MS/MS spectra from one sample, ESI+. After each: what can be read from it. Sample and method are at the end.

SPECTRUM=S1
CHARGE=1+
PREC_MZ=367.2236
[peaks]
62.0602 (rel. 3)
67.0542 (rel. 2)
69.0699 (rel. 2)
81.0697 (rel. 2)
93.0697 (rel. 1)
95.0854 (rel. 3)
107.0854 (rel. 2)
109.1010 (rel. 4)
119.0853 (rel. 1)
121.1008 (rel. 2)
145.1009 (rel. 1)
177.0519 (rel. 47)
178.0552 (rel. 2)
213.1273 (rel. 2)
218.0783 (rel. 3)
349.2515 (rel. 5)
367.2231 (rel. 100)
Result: C22H32NaO3+; most likely C22H32O3 as [M+Na]+. No structure assigned. tR 430 s.
Peaks:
- 367.2231 C22H32NaO3+ precursor
- 213.1273 C15H17O+
- 177.0519 C8H10NaO3+
- 121.1008 C9H13+
- 109.1010 C8H13+
- 107.0854 C8H11+
- 95.0854 C7H11+
- 81.0697 C6H9+
Chance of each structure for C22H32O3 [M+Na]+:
- Tricycloalternarene 5b, COC1CCC2=C(CC3C(C(C)=CCC=C(C)C)CCC3(C)O2)C1=O, p=0.08
- Tricycloalternarene 4a, COC1CCC(=O)C2=C1OC1(C)CC=C(C(C)CCC=C(C)C)C1C2, p=0.04
- none of these, p=0.88

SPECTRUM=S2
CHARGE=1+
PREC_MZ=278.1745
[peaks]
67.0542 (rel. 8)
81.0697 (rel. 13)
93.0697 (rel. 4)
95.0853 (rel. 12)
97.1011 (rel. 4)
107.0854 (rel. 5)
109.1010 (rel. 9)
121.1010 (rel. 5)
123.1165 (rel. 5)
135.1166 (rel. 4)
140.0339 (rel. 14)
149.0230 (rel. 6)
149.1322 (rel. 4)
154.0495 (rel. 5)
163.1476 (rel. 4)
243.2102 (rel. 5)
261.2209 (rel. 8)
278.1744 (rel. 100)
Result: C16H24NO3+; most likely C16H23NO3 as [M+H]+. No structure assigned. tR 432 s.
Peaks:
- 278.1744 C16H24NO3+ precursor
- 163.1476 C12H19+
- 154.0495 C7H8NO3+
- 149.1322 C11H17+
- 149.0230 C8H5O3+
- 140.0339 C6H6NO3+
- 135.1166 C10H15+
- 123.1165 C9H15+
- 121.1010 C9H13+
- 109.1010 C8H13+
- 107.0854 C8H11+
- 97.1011 C7H13+
- 95.0853 C7H11+
- 93.0697 C7H9+
- 81.0697 C6H9+
- 67.0542 C5H7+
Chance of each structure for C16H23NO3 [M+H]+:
- Cordypyridone B, C=CC1(C)CC(C)CC(C)C1c1c(O)ccn(O)c1=O, p=0.18
- CC1CC(C)C2c3c(ccn(O)c3=O)OC(C)C2(C)C1, p=0.08
- Asperpyridone A, COn1ccc2c(c1=O)C1C(C)CC(C)CC1C(C)O2, p=0.04
- Hypocrellutin A, CC1CC(C)C2c3c(ccn(O)c3=O)OC(C)(C1)C2C, p=0.04
- Methyl pyridoxatin, C=CC1CC(C)CC(C)C1c1c(O)ccn(OC)c1=O, p=0.03
- none of these, p=0.63

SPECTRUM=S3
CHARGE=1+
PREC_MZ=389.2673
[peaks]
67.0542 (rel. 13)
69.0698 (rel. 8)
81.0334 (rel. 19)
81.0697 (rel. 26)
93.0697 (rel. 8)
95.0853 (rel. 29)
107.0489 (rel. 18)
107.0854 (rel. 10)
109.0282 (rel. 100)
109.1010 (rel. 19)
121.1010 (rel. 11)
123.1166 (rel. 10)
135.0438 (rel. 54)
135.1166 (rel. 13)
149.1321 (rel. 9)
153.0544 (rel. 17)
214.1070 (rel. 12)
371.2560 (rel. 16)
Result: Composition C24H37O4+; not identified further. tR 432 s.
Peaks:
- 371.2560 C24H35O3+ loss of H2O
- 153.0544 C8H9O3+
- 149.1321 C11H17+
- 135.1166 C10H15+
- 135.0438 C8H7O2+
- 123.1166 C9H15+
- 121.1010 C9H13+
- 109.1010 C8H13+
- 109.0282 C6H5O2+
- 107.0854 C8H11+
- 107.0489 C7H7O+
- 95.0853 C7H11+
- 93.0697 C7H9+
- 81.0697 C6H9+
- 81.0334 C5H5O+
- 69.0698 C5H9+
- 67.0542 C5H7+

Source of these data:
Sample origin: Alternaria
Acquired on: Q Exactive
Study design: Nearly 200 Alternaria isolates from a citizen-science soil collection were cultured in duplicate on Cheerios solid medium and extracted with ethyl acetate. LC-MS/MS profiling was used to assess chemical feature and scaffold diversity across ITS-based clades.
Extract: ethyl acetate
Method: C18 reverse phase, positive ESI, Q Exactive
Time: 3 weeks
Material: fungal culture extract
Data set: Chemical and Genetic Fungal Diversity
